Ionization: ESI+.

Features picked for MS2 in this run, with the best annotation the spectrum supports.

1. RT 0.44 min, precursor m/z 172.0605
strong (>30%): 86.097 126.055 [C6H8NO2+]
medium (5-30%): 84.045 [C4H6NO+] 105.935 123.945 128.951 132.102 146.962 148.977
weak (<5%): 55.935 56.050 68.050 70.065 89.071 102.055 [C4H8NO2+] 125.961 130.050 [C5H8NO3+] 130.967 149.941 172.059 [C7H10NO4+ precursor]
Result: The ion is C7H10NO4+.
Ranked candidates for C7H9NO4 [M+H]+: 2-(ethynylamino)pentanedioic acid, C#CNC(CCC(=O)O)C(=O)O: 0.20 | 3-hydroxy-2-(prop-2-ynoylamino)butanoic acid, C#CC(=O)NC(C(=O)O)C(C)O: 0.06 | none of these: 0.74

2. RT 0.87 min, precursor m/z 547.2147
strong (>30%): 110.071 [C5H8N3+]
medium (5-30%): 181.109 [C8H13N4O+] 253.093 [C10H13N4O4+]
weak (<5%): 70.065 86.097 [C5H12N+] 102.055 188.073 303.248 312.364 547.210 [C24H31N6O9+ precursor]
Result: Ion C24H31N6O9+, likely [M+H]+ of C24H30N6O9; structure open.
Ranked candidates for C24H30N6O9 [M+H]+: NC(Cc1cnc[nH]1)C(=O)NC(CC(=O)O)C(=O)NC(CCC(=O)O)C(=O)NC(Cc1ccccc1)C(=O)O (in silico): 0.20 | none of these: 0.80

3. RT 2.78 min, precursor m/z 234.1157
strong (>30%): 88.022 [C3H6NS+] 98.097 [C6H12N+] 173.063 [C8H13O2S+] 202.090 [C9H16NO2S+] 234.116 [C10H20NO3S+ precursor]
medium (5-30%): 67.055 [C5H7+] 70.066 [C4H8N+] 76.022 [C2H6NS+] 84.960 85.065 [C5H9O+] 100.022 [C4H6NS+] 113.096 [C7H13O+] 122.096 [C8H12N+] 130.068 [C6H12NS+] 130.123 [C7H16NO+] 146.027 [C5H8NO2S+] 156.084 [C8H14NS+] 170.100 [C9H16NS+] 188.925 193.930 210.950 211.941
weak (<5%): 105.001 [C3H5O2S+] 116.153 216.105 [C10H18NO2S+] 217.109
Result: Ion C10H20NO3S+, likely [M+H]+ of C10H19NO3S; structure open.

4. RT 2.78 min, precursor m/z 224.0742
strong (>30%): 120.081 [C8H10N+] 178.069 [C10H12NS+] 224.074 [C11H14NO2S+ precursor]
medium (5-30%): 58.995 [C2H3S+] 86.006 [C3H4NS+] 86.990 [C3H3OS+] 88.039 [C3H6NO2+] 93.070 [C7H9+] 105.070 [C8H9+] 132.081 [C9H10N+] 135.026 [C8H7S+] 144.081 [C10H10N+]
weak (<5%): 76.022 105.001 [C3H5O2S+] 121.084 131.073 137.042 [C8H9S+]
Result: Ion C11H14NO2S+, likely [M+H]+ of C11H13NO2S; structure open. Class: Carboxylic acids and derivatives.
Ranked candidates for C11H13NO2S [M+H]+: 2-(4-methylphenyl)-1,3-thiazolidine-4-carboxylic acid, Cc1ccc(C2NC(C(=O)O)CS2)cc1: 0.40 | 2-(2-methylphenyl)-1,3-thiazolidine-4-carboxylic acid, Cc1ccccc1C1NC(C(=O)O)CS1: 0.05 | 2-(3-methylphenyl)-1,3-thiazolidine-4-carboxylic acid, Cc1cccc(C2NC(C(=O)O)CS2)c1: 0.05 | none of these: 0.50

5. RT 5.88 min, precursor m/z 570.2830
strong (>30%): 385.275 [C25H37O3+]
medium (5-30%): 67.055 [C5H7+] 79.054 [C6H7+] 81.070 [C6H9+] 90.977 91.054 [C7H7+] 93.070 [C7H9+] 95.086 [C7H11+] 105.070 [C8H9+] 107.085 [C8H11+] 117.070 [C9H9+] 119.086 [C9H11+] 131.085 [C10H11+] 143.086 [C11H11+] 145.101 [C11H13+]
weak (<5%): 50.908 51.039 55.055 57.034 [C3H5O+] 157.100 [C12H13+] 175.896 226.794 308.095 358.670
Result: The ion is C28H45NO9P+. Class: Glycerophospholipids.
